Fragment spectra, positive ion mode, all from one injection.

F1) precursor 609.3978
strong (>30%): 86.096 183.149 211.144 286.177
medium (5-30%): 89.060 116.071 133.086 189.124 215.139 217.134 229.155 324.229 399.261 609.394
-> Ion C30H53N6O7+, likely [M+H]+ of C30H52N6O7; structure open. Likely class: Polypeptides. tR 5.2 min.
Peak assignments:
- 86.096 C5H12N+
- 116.071 C5H10NO2+
- 183.149 C10H19N2O+
- 189.124 C8H17N2O3+
- 211.144 C11H19N2O2+
- 215.139 C10H19N2O3+
- 217.134 C13H17N2O+
- 229.155 C11H21N2O3+
- 286.177 C13H24N3O4+
- 324.229 C17H30N3O3+
- 399.261 C19H35N4O5+
- 609.394 C30H53N6O7+ (precursor)

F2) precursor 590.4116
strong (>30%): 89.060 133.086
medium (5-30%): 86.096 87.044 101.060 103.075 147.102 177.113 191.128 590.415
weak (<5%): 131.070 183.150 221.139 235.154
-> Ion C27H60NO12+, likely [M+NH4]+ of C27H56O12; structure open. Likely class: Organooxygen compounds. tR 5.2 min.
Peak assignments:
- 87.044 C4H7O2+
- 89.060 C4H9O2+
- 101.060 C5H9O2+
- 103.075 C5H11O2+
- 147.102 C7H15O3+
- 177.113 C8H17O4+
- 191.128 C9H19O4+
- 590.415 C27H60NO12+ (precursor)

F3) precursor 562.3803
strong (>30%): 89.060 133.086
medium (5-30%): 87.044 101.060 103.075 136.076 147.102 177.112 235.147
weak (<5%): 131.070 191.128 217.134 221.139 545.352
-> Ion C25H56NO12+, likely [M+NH4]+ of C25H52O12; structure open. Likely class: Organooxygen compounds. tR 5.1 min.
Peak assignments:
- 87.044 C4H7O2+
- 89.060 C4H9O2+
- 101.060 C5H9O2+
- 103.075 C5H11O2+
- 131.070 C6H11O3+
- 147.102 C7H15O3+
- 177.112 C8H17O4+
Candidates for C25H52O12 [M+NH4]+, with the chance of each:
- 6% CC(C)OCCOCCOCCOCCOCCOCCOCCOCCOCCOCCOCCO
- 5% CCOCCOCCOCCOCCOCCOCCOCCOCCOCCOCCOCCOC
- 4% CC(COCCOCCOCCOCCOCCO)OCC(C)OCC(C)OCCOCCOCCO (in silico)
- 85% not listed

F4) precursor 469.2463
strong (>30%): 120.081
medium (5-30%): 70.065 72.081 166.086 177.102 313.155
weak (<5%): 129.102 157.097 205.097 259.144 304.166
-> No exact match. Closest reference: PheGlyGlyPhe, NC(Cc1ccccc1)C(=O)NCC(=O)NCC(=O)NC(Cc1ccccc1)C(=O)O ([M+H]+ 427.1976), shifted by +42.0470 (+C3H6). Ion C25H33N4O5+, neutral C25H32N4O5. The formula is firmer than the structure. tR 5.2 min.
Peak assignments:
- 120.081 C8H10N+
- 129.102 C6H13N2O+
- 157.097 C7H13N2O2+
- 166.086 C9H12NO2+
- 177.102 C10H13N2O+
- 205.097 C11H13N2O2+

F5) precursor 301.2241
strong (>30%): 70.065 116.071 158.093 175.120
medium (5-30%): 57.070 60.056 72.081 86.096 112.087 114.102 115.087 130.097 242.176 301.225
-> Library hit: CCCCCCCC(=O)NC(CCCNC(=N)N)C(=O)O; C14H28N4O3; [M+H]+. tR 5.2 min.
Peak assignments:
- 57.070 C4H9+ (piece *CCCC)
- 70.065 C4H8N+
- 72.081 C4H10N+
- 112.087 C5H10N3+
- 114.102 C5H12N3+
- 115.087 C5H11N2O+
- 116.071 C5H10NO2+
- 130.097 C5H12N3O+
- 158.093 C6H12N3O2+ (piece *C(CCCNC(=N)N)C(=O)O)
- 175.120 C6H15N4O2+ (piece *NC(CCCNC(=N)N)C(=O)O)
- 242.176 C13H24NO3+ (piece *CCCC(NC(=O)CCCCCCC)C(=O)O)
- 301.225 C14H29N4O3+ (precursor)

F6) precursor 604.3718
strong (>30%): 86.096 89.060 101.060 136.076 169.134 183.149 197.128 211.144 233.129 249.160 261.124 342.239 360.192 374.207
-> Ion C31H50N5O7+, likely [M+H]+ of C31H49N5O7; structure open. Likely class: Polypeptides. tR 5.3 min.
Peak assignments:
- 86.096 C5H12N+
- 101.060 C5H9O2+
- 136.076 C8H10NO+
- 169.134 C9H17N2O+
- 183.149 C10H19N2O+
- 197.128 C10H17N2O2+
- 211.144 C11H19N2O2+
- 233.129 C13H17N2O2+
- 249.160 C14H21N2O2+
- 261.124 C14H17N2O3+
- 342.239 C17H32N3O4+
- 360.192 C19H26N3O4+
- 374.207 C20H28N3O4+

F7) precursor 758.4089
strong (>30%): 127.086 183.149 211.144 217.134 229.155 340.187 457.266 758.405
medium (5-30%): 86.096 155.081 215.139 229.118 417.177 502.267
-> Ion C37H56N7O10+, likely [M+H]+ of C37H55N7O10; structure open. Likely class: Polypeptides. tR 5.4 min.
Peak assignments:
- 86.096 C5H12N+
- 127.086 C6H11N2O+
- 155.081 C7H11N2O2+
- 183.149 C10H19N2O+
- 211.144 C11H19N2O2+
- 215.139 C10H19N2O3+
- 217.134 C13H17N2O+
- 229.118 C10H17N2O4+
- 229.155 C11H21N2O3+
- 457.266 C21H37N4O7+
- 758.405 C37H56N7O10+ (precursor)

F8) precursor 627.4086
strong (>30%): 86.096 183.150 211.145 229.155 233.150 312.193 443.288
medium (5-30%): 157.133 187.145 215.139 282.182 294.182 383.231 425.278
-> Ion C30H55N6O8+, likely [M+H]+ of C30H54N6O8; structure open. tR 5.2 min.
Peak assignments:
- 86.096 C5H12N+
- 157.133 C8H17N2O+
- 183.150 C10H19N2O+
- 187.145 C9H19N2O2+
- 211.145 C11H19N2O2+
- 215.139 C10H19N2O3+
- 229.155 C11H21N2O3+
- 282.182 C14H24N3O3+
- 312.193 C15H26N3O4+
- 443.288 C21H39N4O6+

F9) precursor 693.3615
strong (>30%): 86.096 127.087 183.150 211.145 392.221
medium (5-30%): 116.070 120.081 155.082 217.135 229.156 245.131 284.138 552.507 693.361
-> Ion C36H49N6O8+, likely [M+H]+ of C36H48N6O8; structure open. Likely class: Polypeptides. tR 5.1 min.
Peak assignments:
- 86.096 C5H12N+
- 116.070 C5H10NO2+
- 120.081 C8H10N+
- 127.087 C6H11N2O+
- 155.082 C7H11N2O2+
- 183.150 C10H19N2O+
- 211.145 C11H19N2O2+
- 217.135 C13H17N2O+
- 229.156 C11H21N2O3+
- 693.361 C36H49N6O8+ (precursor)

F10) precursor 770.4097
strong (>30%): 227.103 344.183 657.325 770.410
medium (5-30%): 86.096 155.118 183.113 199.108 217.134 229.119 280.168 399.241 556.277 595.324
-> Ion C38H56N7O10+, likely [M+H]+ of C38H55N7O10; structure open. tR 5.2 min.
Peak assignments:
- 86.096 C5H12N+
- 155.118 C8H15N2O+
- 183.113 C9H15N2O2+
- 199.108 C9H15N2O3+
- 217.134 C13H17N2O+
- 556.277 C28H38N5O7+
- 770.410 C38H56N7O10+ (precursor)

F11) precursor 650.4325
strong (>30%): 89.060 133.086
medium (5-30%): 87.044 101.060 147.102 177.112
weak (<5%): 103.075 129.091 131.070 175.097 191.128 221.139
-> Ion C29H64NO14+, likely [M+NH4]+ of C29H60O14; structure open. Likely class: Organooxygen compounds. tR 5.4 min.
Peak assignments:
- 87.044 C4H7O2+
- 89.060 C4H9O2+
- 101.060 C5H9O2+
- 103.075 C5H11O2+
- 131.070 C6H11O3+
- 147.102 C7H15O3+
- 177.112 C8H17O4+

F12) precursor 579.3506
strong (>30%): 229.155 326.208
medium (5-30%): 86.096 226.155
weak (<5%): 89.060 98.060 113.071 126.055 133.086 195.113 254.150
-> Ion C28H47N6O7+, likely [M+H]+ of C28H46N6O7; structure open. Likely class: Polypeptides. tR 5.3 min.
Peak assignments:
- 86.096 C5H12N+
- 226.155 C11H20N3O2+
- 229.155 C11H21N2O3+
- 254.150 C12H20N3O3+
- 326.208 C16H28N3O4+

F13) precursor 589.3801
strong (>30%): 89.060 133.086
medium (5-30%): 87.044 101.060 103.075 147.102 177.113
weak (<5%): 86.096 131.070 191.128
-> Composition C27H57O13+; not identified further. Likely class: Organooxygen compounds. tR 5.3 min.
Peak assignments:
- 87.044 C4H7O2+
- 89.060 C4H9O2+
- 101.060 C5H9O2+
- 103.075 C5H11O2+
- 147.102 C7H15O3+
- 177.113 C8H17O4+

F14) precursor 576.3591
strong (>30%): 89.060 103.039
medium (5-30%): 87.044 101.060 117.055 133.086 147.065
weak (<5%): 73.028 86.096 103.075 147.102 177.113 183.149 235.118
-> Ion C25H54NO13+, likely [M+NH4]+ of C25H50O13; structure open. tR 5.4 min.
Peak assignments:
- 87.044 C4H7O2+
- 89.060 C4H9O2+
- 101.060 C5H9O2+
- 103.039 C4H7O3+
- 103.075 C5H11O2+
- 117.055 C5H9O3+
- 147.065 C6H11O4+

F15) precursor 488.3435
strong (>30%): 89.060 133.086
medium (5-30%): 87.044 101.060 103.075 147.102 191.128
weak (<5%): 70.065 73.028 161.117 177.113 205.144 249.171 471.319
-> Ion C22H50NO10+, likely [M+NH4]+ of C22H46O10; structure open. Likely class: Organooxygen compounds. tR 5.4 min.
Peak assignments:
- 87.044 C4H7O2+
- 89.060 C4H9O2+
- 101.060 C5H9O2+
- 103.075 C5H11O2+
- 147.102 C7H15O3+
- 191.128 C9H19O4+
Candidates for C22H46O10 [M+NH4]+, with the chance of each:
- 28% CCCOCCOCCOCCOCCOCCOCCOCCOCCOCCOC
- 11% COCCOCCOCCOCCOCCOCCOCCOCCOCCOC(C)C
- 61% not listed

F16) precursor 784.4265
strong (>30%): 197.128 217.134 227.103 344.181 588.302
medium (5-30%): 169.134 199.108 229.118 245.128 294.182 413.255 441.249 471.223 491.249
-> Ion C39H58N7O10+, likely [M+H]+ of C39H57N7O10; structure open. Likely class: Carboxylic acids and derivatives. tR 5.3 min.
Peak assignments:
- 169.134 C9H17N2O+
- 197.128 C10H17N2O2+
- 199.108 C9H15N2O3+
- 217.134 C13H17N2O+
- 227.103 C10H15N2O4+
- 229.118 C10H17N2O4+
- 245.128 C14H17N2O2+
- 294.182 C15H24N3O3+
- 491.249 C24H35N4O7+
- 588.302 C29H42N5O8+
Candidates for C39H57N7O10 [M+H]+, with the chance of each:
- 7% CC(C)C(NC(=O)C(CCC(=O)O)NC(=O)C1CCCN1C(=O)C(Cc1ccccc1)NC(=O)C1CCCN1C(=O)C(NC(=O)C1CCCN1)C(C)C)C(=O)O (in silico)
- 4% CC(C)C(N)C(=O)N1CCCC1C(=O)N1CCCC1C(=O)NC(Cc1ccccc1)C(=O)N1CCCC1C(=O)NC(CCC(=O)O)C(=O)NC(C(=O)O)C(C)C (in silico)
- 89% not listed

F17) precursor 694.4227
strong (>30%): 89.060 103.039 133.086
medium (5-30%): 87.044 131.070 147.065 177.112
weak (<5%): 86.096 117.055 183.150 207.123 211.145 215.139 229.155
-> Ion C30H64NO16+, likely [M+NH4]+ of C30H60O16; structure open. Likely class: Carboxylic acids and derivatives. tR 5.2 min.
Peak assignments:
- 87.044 C4H7O2+
- 89.060 C4H9O2+
- 103.039 C4H7O3+
- 117.055 C5H9O3+
- 131.070 C6H11O3+
- 147.065 C6H11O4+
- 177.112 C8H17O4+
Candidates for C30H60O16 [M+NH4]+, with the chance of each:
- 11% CCOC(=O)COCCOCCOCCOCCOCCOCCOCCOCCOCCOCCOCCOCCOCCO (in silico)
- 4% COCCOCCOCCOCCOCCOCCOCCOCCOCCOCCOCCOCCOCCOCC(=O)OC
- 85% not listed

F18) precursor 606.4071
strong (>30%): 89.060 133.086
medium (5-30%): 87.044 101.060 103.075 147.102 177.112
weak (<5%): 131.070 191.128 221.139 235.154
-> Ion C27H60NO13+, likely [M+NH4]+ of C27H56O13; structure open. Likely class: Organooxygen compounds. tR 5.3 min.
Peak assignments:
- 87.044 C4H7O2+
- 89.060 C4H9O2+
- 101.060 C5H9O2+
- 103.075 C5H11O2+
- 147.102 C7H15O3+
- 177.112 C8H17O4+

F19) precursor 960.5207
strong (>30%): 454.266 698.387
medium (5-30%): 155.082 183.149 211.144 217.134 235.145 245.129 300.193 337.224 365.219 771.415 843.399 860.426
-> Ion C49H70N9O11+, likely [M+H]+ of C49H69N9O11; structure open. Likely class: Carboxylic acids and derivatives. tR 5.4 min.
Peak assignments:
- 155.082 C7H11N2O2+
- 183.149 C10H19N2O+
- 211.144 C11H19N2O2+
- 217.134 C13H17N2O+
- 235.145 C13H19N2O2+
- 245.129 C14H17N2O2+
- 337.224 C17H29N4O3+
- 843.399 C43H55N8O10+
- 860.426 C47H56N8O8+•

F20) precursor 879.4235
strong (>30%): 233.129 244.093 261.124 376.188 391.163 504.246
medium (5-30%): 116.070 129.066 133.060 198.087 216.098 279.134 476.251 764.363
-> Ion C43H59N8O12+, likely [M+H]+ of C43H58N8O12; structure open. tR 5.0 min.
Peak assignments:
- 116.070 C5H10NO2+
- 129.066 C5H9N2O2+
- 133.060 C4H9N2O3+
- 198.087 C8H12N3O3+
- 216.098 C8H14N3O4+
- 233.129 C13H17N2O2+
- 261.124 C14H17N2O3+

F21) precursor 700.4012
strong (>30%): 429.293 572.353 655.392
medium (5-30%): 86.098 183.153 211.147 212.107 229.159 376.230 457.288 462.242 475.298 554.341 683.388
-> Formula C44H50FN5O2 ([M+H]+), rings plus double bonds: 22. No structure assigned. tR 5.2 min.
Peak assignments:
- 211.147 C16H19+
- 212.107 C14H14NO+
- 429.293 C26H38FN2O2+
- 457.288 C35H37+
- 462.242 C32H32NO2+
- 572.353 C40H46NO2+

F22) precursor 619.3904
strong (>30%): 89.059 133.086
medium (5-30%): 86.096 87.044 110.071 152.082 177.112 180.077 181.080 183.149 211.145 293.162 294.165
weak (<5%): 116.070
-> Composition C28H59O14+; not identified further. This ion alone may not settle the call. tR 5.0 min.
Peak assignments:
- 87.044 C4H7O2+
- 89.059 C4H9O2+
- 177.112 C8H17O4+

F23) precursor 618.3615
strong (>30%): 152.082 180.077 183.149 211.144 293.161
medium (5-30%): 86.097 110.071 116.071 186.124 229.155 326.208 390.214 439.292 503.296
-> Ion C30H48N7O7+, likely [M+H]+ of C30H47N7O7; structure open. Likely class: Polypeptides. tR 5.0 min.
Peak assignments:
- 86.097 C5H12N+
- 110.071 C5H8N3+
- 116.071 C5H10NO2+
- 152.082 C7H10N3O+
- 180.077 C8H10N3O2+
- 183.149 C10H19N2O+
- 186.124 C8H16N3O2+
- 211.144 C11H19N2O2+
- 229.155 C11H21N2O3+
- 293.161 C14H21N4O3+
- 390.214 C19H28N5O4+
- 439.292 C22H39N4O5+
- 503.296 C25H39N6O5+

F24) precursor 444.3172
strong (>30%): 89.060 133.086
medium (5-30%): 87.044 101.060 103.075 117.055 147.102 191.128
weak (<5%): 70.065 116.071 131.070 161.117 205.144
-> Ion C20H46NO9+, likely [M+NH4]+ of C20H42O9; structure open. Likely class: Organooxygen compounds. tR 5.2 min.
Peak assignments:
- 87.044 C4H7O2+
- 89.060 C4H9O2+
- 101.060 C5H9O2+
- 103.075 C5H11O2+
- 117.055 C5H9O3+
- 147.102 C7H15O3+
- 191.128 C9H19O4+
- 205.144 C10H21O4+

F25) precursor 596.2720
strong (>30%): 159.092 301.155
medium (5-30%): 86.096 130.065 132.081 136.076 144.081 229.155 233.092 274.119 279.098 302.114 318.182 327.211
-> Ion C30H38N5O8+, likely [M+H]+ of C30H37N5O8; structure open. Likely class: Polypeptides. tR 5.2 min.
Peak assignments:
- 86.096 C5H12N+
- 130.065 C9H8N+
- 132.081 C9H10N+
- 136.076 C8H10NO+
- 144.081 C10H10N+
- 159.092 C10H11N2+
- 229.155 C11H21N2O3+
- 233.092 C12H13N2O3+
- 274.119 C14H16N3O3+
- 279.098 C13H15N2O5+
- 301.155 C17H21N2O3+
- 302.114 C15H16N3O4+
- 318.182 C17H24N3O3+

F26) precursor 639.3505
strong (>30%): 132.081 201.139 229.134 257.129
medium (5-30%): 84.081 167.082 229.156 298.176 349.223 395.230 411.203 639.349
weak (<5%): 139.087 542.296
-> Ion C33H47N6O7+, likely [M+H]+ of C33H46N6O7; structure open. tR 5.1 min.
Peak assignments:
- 84.081 C5H10N+
- 132.081 C9H10N+
- 139.087 C7H11N2O+
- 167.082 C8H11N2O2+
- 201.139 C13H17N2+
- 229.134 C14H17N2O+
- 229.156 C11H21N2O3+
- 257.129 C15H17N2O2+
- 298.176 C14H24N3O4+
- 395.230 C19H31N4O5+
- 411.203 C22H27N4O4+
- 542.296 C28H40N5O6+
- 639.349 C33H47N6O7+ (precursor)

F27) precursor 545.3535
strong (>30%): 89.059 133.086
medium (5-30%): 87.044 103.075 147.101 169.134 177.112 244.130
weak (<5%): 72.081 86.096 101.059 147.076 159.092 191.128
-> Composition C25H53O12+; not identified further. Likely class: Organooxygen compounds. tR 5.2 min.
Peak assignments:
- 87.044 C4H7O2+
- 89.059 C4H9O2+
- 101.059 C5H9O2+
- 103.075 C5H11O2+
- 147.101 C7H15O3+
- 177.112 C8H17O4+

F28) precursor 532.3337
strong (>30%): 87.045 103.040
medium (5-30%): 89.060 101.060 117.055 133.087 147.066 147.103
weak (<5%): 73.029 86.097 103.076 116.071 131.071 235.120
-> Ion C23H50NO12+, likely [M+NH4]+ of C23H46O12; structure open. Likely class: Carboxylic acids and derivatives. tR 5.2 min.
Peak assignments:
- 87.045 C4H7O2+
- 89.060 C4H9O2+
- 101.060 C5H9O2+
- 103.040 C4H7O3+
- 103.076 C5H11O2+
- 117.055 C5H9O3+

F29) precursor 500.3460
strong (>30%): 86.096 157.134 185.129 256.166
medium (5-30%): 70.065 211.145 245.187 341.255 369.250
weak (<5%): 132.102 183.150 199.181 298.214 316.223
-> Ion C24H46N5O6+, likely [M+H]+ of C24H45N5O6; structure open. tR 5.2 min.
Peak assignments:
- 70.065 C4H8N+
- 86.096 C5H12N+
- 157.134 C8H17N2O+
- 185.129 C9H17N2O2+
- 211.145 C11H19N2O2+
- 245.187 C12H25N2O3+
- 256.166 C12H22N3O3+
- 316.223 C15H30N3O4+
- 341.255 C17H33N4O3+
- 369.250 C18H33N4O4+

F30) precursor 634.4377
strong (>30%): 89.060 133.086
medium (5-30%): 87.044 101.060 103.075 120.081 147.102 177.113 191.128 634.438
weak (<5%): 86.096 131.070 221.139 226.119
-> Ion C29H64NO13+, likely [M+NH4]+ of C29H60O13; structure open. Likely class: Organooxygen compounds. tR 5.3 min.
Peak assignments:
- 87.044 C4H7O2+
- 89.060 C4H9O2+
- 101.060 C5H9O2+
- 103.075 C5H11O2+
- 147.102 C7H15O3+
- 177.113 C8H17O4+
- 191.128 C9H19O4+
- 634.438 C29H64NO13+ (precursor)

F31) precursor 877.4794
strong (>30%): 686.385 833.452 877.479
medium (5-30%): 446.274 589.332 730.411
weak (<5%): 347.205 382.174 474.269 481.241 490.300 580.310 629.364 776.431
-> Ion C43H66N8NaO10+, likely [M+Na]+ of C43H66N8O10; structure open. Likely class: Polypeptides. tR 5.4 min.
Candidates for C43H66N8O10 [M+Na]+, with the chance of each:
- 48% CC(C)C(NC(=O)C(NC(=O)C1CCCN1C(=O)C(N)C(C)O)C(C)C)C(=O)NC(C(=O)N1CCCC1C(=O)N1CCCC1C(=O)NC(Cc1ccccc1)C(=O)O)C(C)C
- 52% not listed

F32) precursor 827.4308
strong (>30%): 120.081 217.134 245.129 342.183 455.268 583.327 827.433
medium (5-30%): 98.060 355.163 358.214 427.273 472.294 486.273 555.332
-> Ion C40H59N8O11+, likely [M+H]+ of C40H58N8O11; structure open. tR 5.1 min.
Peak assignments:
- 98.060 C5H8NO+
- 120.081 C8H10N+
- 217.134 C13H17N2O+
- 245.129 C14H17N2O2+
- 355.163 C16H19N8O2+
- 827.433 C40H59N8O11+ (precursor)

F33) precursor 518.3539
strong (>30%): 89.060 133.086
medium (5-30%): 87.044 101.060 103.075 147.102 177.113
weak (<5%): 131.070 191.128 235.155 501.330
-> Ion C23H52NO11+, likely [M+NH4]+ of C23H48O11; structure open. Likely class: Organooxygen compounds. tR 5.0 min.
Peak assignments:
- 87.044 C4H7O2+
- 89.060 C4H9O2+
- 101.060 C5H9O2+
- 103.075 C5H11O2+
- 147.102 C7H15O3+
- 177.113 C8H17O4+
- 191.128 C9H19O4+

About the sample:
Sample origin: Escherichia coli
MS platform: Orbitrap ID-X
This injection: extract: XAD resin; method: Orbitrap ID-X LC-MS/MS
Data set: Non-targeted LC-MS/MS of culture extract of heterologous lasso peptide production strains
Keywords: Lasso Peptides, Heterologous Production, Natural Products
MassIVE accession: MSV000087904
